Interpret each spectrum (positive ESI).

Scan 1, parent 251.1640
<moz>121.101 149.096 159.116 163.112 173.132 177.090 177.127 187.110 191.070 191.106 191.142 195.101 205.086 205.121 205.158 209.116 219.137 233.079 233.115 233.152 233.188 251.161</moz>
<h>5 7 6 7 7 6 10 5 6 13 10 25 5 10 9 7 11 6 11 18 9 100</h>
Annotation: No confident match or formula. Eluted at 15.2 min.

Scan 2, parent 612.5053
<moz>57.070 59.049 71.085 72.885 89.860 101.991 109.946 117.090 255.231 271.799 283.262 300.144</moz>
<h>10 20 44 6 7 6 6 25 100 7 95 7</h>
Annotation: Ion C32H70NO9+, likely [M+NH4]+ of C32H66O9; structure open. Eluted at 10.9 min.
Fragment ions: 57.070 C4H9+; 59.049 C3H7O+; 71.085 C5H11+; 117.090 C6H13O2+; 255.231 C16H31O2+; 283.262 C18H35O2+
Chance of each structure for C32H66O9 [M+NH4]+: CCCCCCCCOCC(C)OCC(C)OCC(C)OCC(C)OCC(C)OCC(C)OCC(C)OCC(C)O (in silico), p=0.19; something else, p=0.81

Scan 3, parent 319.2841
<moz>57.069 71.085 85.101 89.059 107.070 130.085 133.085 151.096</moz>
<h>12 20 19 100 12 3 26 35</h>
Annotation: Level 2: Triethylene Glycol Monododecyl Ether | C18H38O4 | [M+H]+ | CCCCCCCCCCCCOCCOCCOCCO Chain isomers are possible. Eluted at 10.2 min.
Fragment ions: 57.069 C4H9+; 71.085 C5H11+; 85.101 C6H13+; 107.070 C4H11O3+; 151.096 C6H15O4+

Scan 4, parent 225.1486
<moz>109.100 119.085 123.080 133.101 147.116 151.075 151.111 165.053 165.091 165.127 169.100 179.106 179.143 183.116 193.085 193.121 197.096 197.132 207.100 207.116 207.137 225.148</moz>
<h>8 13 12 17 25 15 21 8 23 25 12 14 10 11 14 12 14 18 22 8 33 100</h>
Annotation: The ion is C13H21O3+. Eluted at 15.0 min.
Fragment ions: 109.100 C8H13+; 119.085 C9H11+; 123.080 C8H11O+; 133.101 C10H13+; 147.116 C11H15+; 151.075 C9H11O2+; 151.111 C10H15O+; 165.091 C10H13O2+; 165.127 C11H17O+; 179.106 C11H15O2+; 179.143 C12H19O+; 193.121 C12H17O2+; 207.137 C13H19O2+; 225.148 C13H21O3+ precursor

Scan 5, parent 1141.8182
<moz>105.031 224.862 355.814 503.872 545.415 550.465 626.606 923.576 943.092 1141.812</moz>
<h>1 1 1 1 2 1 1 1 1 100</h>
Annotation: Unassigned. Eluted at 11.7 min.

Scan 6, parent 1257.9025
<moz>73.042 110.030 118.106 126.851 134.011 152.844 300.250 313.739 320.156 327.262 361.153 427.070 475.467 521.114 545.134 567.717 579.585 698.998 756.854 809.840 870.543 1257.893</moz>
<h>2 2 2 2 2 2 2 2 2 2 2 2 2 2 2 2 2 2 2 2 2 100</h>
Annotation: No annotation. Eluted at 12.3 min.

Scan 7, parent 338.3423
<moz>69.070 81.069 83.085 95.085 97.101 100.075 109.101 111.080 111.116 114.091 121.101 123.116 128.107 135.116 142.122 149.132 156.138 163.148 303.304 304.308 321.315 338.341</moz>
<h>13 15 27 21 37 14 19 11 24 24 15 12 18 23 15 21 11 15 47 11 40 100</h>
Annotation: Lipid FA 22:1 amide (C22H43NO, [M+H]+), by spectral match. Eluted at 11.5 min.
Fragment ions: 69.070 C5H9+; 81.069 C6H9+; 83.085 C6H11+; 95.085 C7H11+; 97.101 C7H13+; 100.075 C5H10NO+; 109.101 C8H13+; 111.080 C7H11O+; 111.116 C8H15+; 114.091 C6H12NO+; 121.101 C9H13+; 123.116 C9H15+; 128.107 C7H14NO+; 135.116 C10H15+; 142.122 C8H16NO+; 149.132 C11H17+; 156.138 C9H18NO+; 163.148 C12H19+; 303.304 C22H39+; 321.315 C22H41O+; 338.341 C22H44NO+ precursor

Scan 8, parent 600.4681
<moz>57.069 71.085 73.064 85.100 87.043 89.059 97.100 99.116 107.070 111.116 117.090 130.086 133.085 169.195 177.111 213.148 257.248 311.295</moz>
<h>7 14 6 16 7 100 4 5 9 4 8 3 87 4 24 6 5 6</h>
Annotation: Neutral formula C30H62O10 ([M+NH4]+); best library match Polidocanol, SMILES C(CCCC)CCCCCCCOCCOCCOCCOCCOCCOCCOCCOCCOCCO. Chain, branch and double-bond positions are not determined. Eluted at 10.2 min.
Fragment ions: 57.069 C4H9+; 71.085 C5H11+; 73.064 C4H9O+; 85.100 C6H13+; 87.043 C4H7O2+; 89.059 C4H9O2+; 97.100 C7H13+; 99.116 C7H15+; 107.070 C4H11O3+; 111.116 C8H15+; 117.090 C6H13O2+; 133.085 C6H13O3+; 169.195 C12H25+; 177.111 C8H17O4+

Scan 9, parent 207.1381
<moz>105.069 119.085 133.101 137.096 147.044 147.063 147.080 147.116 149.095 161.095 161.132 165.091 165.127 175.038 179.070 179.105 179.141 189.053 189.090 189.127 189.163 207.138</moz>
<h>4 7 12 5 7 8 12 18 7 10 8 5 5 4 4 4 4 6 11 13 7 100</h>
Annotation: The ion is C13H19O2+. Eluted at 14.5 min.
Fragment ions: 105.069 C8H9+; 119.085 C9H11+; 133.101 C10H13+; 137.096 C9H13O+; 147.080 C10H11O+; 147.116 C11H15+; 149.095 C10H13O+; 161.095 C11H13O+; 161.132 C12H17+; 165.091 C10H13O2+; 165.127 C11H17O+; 179.105 C11H15O2+; 179.141 C12H19O+; 189.127 C13H17O+; 207.138 C13H19O2+ precursor

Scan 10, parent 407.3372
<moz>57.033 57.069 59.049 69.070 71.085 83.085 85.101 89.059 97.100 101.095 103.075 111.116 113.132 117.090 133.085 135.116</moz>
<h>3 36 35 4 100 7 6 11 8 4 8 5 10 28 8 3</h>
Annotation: Ion C22H47O6+, likely [M+H]+ of C22H46O6; structure open. Likely class: Organooxygen compounds. Eluted at 10.1 min.
Fragment ions: 57.069 C4H9+; 59.049 C3H7O+; 71.085 C5H11+; 83.085 C6H11+; 85.101 C6H13+; 97.100 C7H13+; 103.075 C5H11O2+; 111.116 C8H15+; 113.132 C8H17+; 117.090 C6H13O2+

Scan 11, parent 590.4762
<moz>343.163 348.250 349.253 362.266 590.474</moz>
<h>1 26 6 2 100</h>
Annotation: Ion C34H65NNaO5+, likely [M+Na]+ of C34H65NO5; structure open. Likely class: Carboxylic acids and derivatives. Eluted at 13.9 min.
Fragment ions: 348.250 C19H35NNaO3+; 362.266 C20H37NNaO3+; 590.474 C34H65NNaO5+ precursor
Chance of each structure for C34H65NO5 [M+Na]+: CC(C)CCCCCCCCCCCC(=O)OC(CCCCCCCCCCCC(C)C)CC(=O)NCC(=O)O, p=0.30; NAGly 15:0/17:0, CCCCCCCCCCCCCCC(=O)OC(CCCCCCCC)CCCCCCCC(=O)NCC(=O)O, p=0.19; CCCCCCCCCCCCCCC(CC(=O)NCC(=O)O)OC(=O)CCCCCCCCCCCC(C)C, p=0.06; something else, p=0.45

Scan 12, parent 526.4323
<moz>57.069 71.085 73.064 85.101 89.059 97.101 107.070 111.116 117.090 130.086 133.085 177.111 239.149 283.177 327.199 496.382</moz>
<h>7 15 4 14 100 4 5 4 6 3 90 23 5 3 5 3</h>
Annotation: Ion C27H60NO8+, likely [M+NH4]+ of C27H56O8; structure open. Eluted at 11.4 min.
Fragment ions: 57.069 C4H9+; 71.085 C5H11+; 73.064 C4H9O+; 85.101 C6H13+; 97.101 C7H13+; 107.070 C4H11O3+; 117.090 C6H13O2+; 327.199 C14H31O8+
Chance of each structure for C27H56O8 [M+NH4]+: CCCCCCCCCCCCCOCCOCCOCCOCCOCCOCCOCCO, p=0.52; CC(C)CCCCCCCCCCOCCOCCOCCOCCOCCOCCOCCO, p=0.04; something else, p=0.44

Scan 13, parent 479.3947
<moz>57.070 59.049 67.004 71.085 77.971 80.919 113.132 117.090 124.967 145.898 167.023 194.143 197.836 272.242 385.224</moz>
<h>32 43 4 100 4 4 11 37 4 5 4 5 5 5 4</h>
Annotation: Ion C26H55O7+, likely [M+H]+ of C26H54O7; structure open. Likely class: Organooxygen compounds. Eluted at 10.6 min.
Fragment ions: 57.070 C4H9+; 59.049 C3H7O+; 71.085 C5H11+; 113.132 C8H17+; 117.090 C6H13O2+
Chance of each structure for C26H54O7 [M+H]+: CCCCCCCCOCC(C)OCC(C)OCC(C)OCC(C)OCC(C)OCC(C)O (in silico), p=0.10; CCCCC(CC)COCC(C)OCC(C)OCC(C)OCC(C)OCC(C)OCC(C)O (in silico), p=0.07; CCCCCCCCOC(C)COC(C)COC(C)COC(C)COC(C)COC(C)CO, p=0.05; something else, p=0.78

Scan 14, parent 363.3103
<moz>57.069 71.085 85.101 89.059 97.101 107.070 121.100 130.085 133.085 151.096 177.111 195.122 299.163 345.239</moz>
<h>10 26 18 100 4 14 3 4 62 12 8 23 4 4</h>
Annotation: [M+H]+ of C20H42O5. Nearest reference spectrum 3,6,9,12-Tetraoxatetracosan-1-ol, CCCCCCCCCCCCOCCOCCOCCOCCO; the fit is partial, so an isomer is as likely. Branching and double-bond position are not determined by this spectrum. Eluted at 15.9 min.
Fragment ions: 57.069 C4H9+; 71.085 C5H11+; 85.101 C6H13+; 97.101 C7H13+; 107.070 C4H11O3+; 151.096 C6H15O4+; 195.122 C8H19O5+

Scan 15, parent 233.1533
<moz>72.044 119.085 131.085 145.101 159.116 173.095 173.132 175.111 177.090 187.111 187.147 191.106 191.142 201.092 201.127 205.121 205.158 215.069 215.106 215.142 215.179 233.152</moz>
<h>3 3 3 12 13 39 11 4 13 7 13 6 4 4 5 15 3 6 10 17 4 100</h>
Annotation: The ion is C15H21O2+. Eluted at 15.0 min.
Fragment ions: 119.085 C9H11+; 131.085 C10H11+; 145.101 C11H13+; 159.116 C12H15+; 173.095 C12H13O+; 173.132 C13H17+; 175.111 C12H15O+; 177.090 C11H13O2+; 187.111 C13H15O+; 187.147 C14H19+; 191.106 C12H15O2+; 191.142 C13H19O+; 201.127 C14H17O+; 205.121 C13H17O2+; 205.158 C14H21O+; 215.142 C15H19O+; 233.152 C15H21O2+ precursor

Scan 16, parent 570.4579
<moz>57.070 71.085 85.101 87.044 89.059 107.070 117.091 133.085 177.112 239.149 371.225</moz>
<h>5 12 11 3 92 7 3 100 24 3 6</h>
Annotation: Ion C29H64NO9+, likely [M+NH4]+ of C29H60O9; structure open. Likely class: Organooxygen compounds. Eluted at 11.3 min.
Fragment ions: 57.070 C4H9+; 71.085 C5H11+; 85.101 C6H13+; 89.059 C4H9O2+; 107.070 C4H11O3+; 133.085 C6H13O3+; 177.112 C8H17O4+; 371.225 C16H35O9+
Chance of each structure for C29H60O9 [M+NH4]+: CCCCCCCCCCCC(C)OCCOCCOCCOCCOCCOCCOCCOCCO, p=0.26; CCCCCCCCCCCCCOCCOCCOCCOCCOCCOCCOCCOCCO, p=0.14; CCCCCCCCCCC(CC)OCCOCCOCCOCCOCCOCCOCCOCCO (in silico), p=0.04; CCCCCCC(CCCCCC)OCCOCCOCCOCCOCCOCCOCCOCCO (in silico), p=0.03; something else, p=0.53

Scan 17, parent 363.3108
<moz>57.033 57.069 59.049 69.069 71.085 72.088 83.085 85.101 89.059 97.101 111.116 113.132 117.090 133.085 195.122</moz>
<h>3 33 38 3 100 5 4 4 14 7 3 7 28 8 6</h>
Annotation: Ion C20H43O5+, likely [M+H]+ of C20H42O5; structure open. Likely class: Organooxygen compounds. Eluted at 10.1 min.
Fragment ions: 57.069 C4H9+; 59.049 C3H7O+; 71.085 C5H11+; 83.085 C6H11+; 85.101 C6H13+; 97.101 C7H13+; 113.132 C8H17+; 117.090 C6H13O2+; 195.122 C8H19O5+
Chance of each structure for C20H42O5 [M+H]+: CCCCC(CC)COCC(C)OCC(C)OCC(C)OCC(C)O, p=0.17; CCCCCCCCOCC(C)OCC(C)OCC(C)OCC(C)O, p=0.14; 3,6,9,12-Tetraoxatetracosan-1-ol, CCCCCCCCCCCCOCCOCCOCCOCCO, p=0.07; 2-[2-[2-(2-octoxypropoxy)propoxy]propoxy]propan-1-ol, CCCCCCCCOC(C)COC(C)COC(C)COC(C)CO, p=0.04; CCCCC(CC)COC(C)COC(C)COC(C)COC(C)CO, p=0.03; something else, p=0.55

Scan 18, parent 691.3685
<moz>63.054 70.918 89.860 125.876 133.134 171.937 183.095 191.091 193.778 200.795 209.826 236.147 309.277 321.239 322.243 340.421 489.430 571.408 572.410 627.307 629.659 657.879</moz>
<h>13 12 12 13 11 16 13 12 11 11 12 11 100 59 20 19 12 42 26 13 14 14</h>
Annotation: No confident match or formula. Eluted at 12.5 min.

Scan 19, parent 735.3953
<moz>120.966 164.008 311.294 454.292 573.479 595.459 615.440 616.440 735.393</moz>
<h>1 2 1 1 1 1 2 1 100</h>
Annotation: No confident match or formula. Eluted at 12.5 min.

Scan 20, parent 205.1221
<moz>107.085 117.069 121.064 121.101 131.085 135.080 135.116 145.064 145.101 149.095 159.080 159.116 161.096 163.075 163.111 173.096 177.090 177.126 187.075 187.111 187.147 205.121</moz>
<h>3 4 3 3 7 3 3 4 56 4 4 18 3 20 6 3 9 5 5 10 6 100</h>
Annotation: The ion is C13H17O2+. Eluted at 15.0 min.
Fragment ions: 107.085 C8H11+; 117.069 C9H9+; 121.064 C8H9O+; 121.101 C9H13+; 131.085 C10H11+; 135.080 C9H11O+; 135.116 C10H15+; 145.064 C10H9O+; 145.101 C11H13+; 149.095 C10H13O+; 159.080 C11H11O+; 159.116 C12H15+; 161.096 C11H13O+; 163.075 C10H11O2+; 163.111 C11H15O+; 173.096 C12H13O+; 177.090 C11H13O2+; 177.126 C12H17O+; 187.111 C13H15O+; 205.121 C13H17O2+ precursor

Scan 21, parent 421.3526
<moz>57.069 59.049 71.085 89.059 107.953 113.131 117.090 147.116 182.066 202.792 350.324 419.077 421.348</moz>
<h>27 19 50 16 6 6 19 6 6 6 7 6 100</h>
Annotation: The ion is C23H49O6+. Likely class: Organooxygen compounds. Eluted at 10.4 min.
Fragment ions: 57.069 C4H9+; 59.049 C3H7O+; 71.085 C5H11+; 113.131 C8H17+; 117.090 C6H13O2+; 147.116 C11H15+; 421.348 C23H49O6+ precursor
Chance of each structure for C23H48O6 [M+H]+: CCCCC(CC)COCC(C)OCC(C)OCC(C)OCC(C)OCC(C)O (in silico), p=0.10; CCCCC(CC)COC(C)COC(C)COC(C)COC(C)COC(C)CO, p=0.04; CCCCCCCCOC(C)COC(C)COC(C)COC(C)COC(C)CO, p=0.04; CCCCCCCCOCC(C)OCC(C)OCC(C)OCC(C)OCC(C)O (in silico), p=0.03; something else, p=0.79

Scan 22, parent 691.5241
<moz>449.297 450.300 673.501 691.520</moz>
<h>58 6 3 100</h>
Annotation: Ion C38H72N2NaO7+, likely [M+Na]+ of C38H72N2O7; structure open. Likely class: Carboxylic acids and derivatives. Another ion of the same compound would help confirm this. Eluted at 13.3 min.
Fragment ions: 449.297 C23H42N2NaO5+; 691.520 C38H72N2NaO7+ precursor

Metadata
Source given for the study: environmental samples
Instrument: LTQ Orbitrap Elite
Study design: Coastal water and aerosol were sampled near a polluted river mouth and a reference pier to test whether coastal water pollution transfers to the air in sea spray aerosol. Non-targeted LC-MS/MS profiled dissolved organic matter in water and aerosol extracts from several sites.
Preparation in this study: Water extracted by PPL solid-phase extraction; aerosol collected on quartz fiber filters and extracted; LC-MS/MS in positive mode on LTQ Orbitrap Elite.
Material: seawater or river water
Method: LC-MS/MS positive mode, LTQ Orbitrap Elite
Site: Tijuana River
Latitude and longitude as deposited: 32.55 N, 117.08 W
Setting: river water (Tijuana River)
Extract: PPL solid-phase extraction
Title: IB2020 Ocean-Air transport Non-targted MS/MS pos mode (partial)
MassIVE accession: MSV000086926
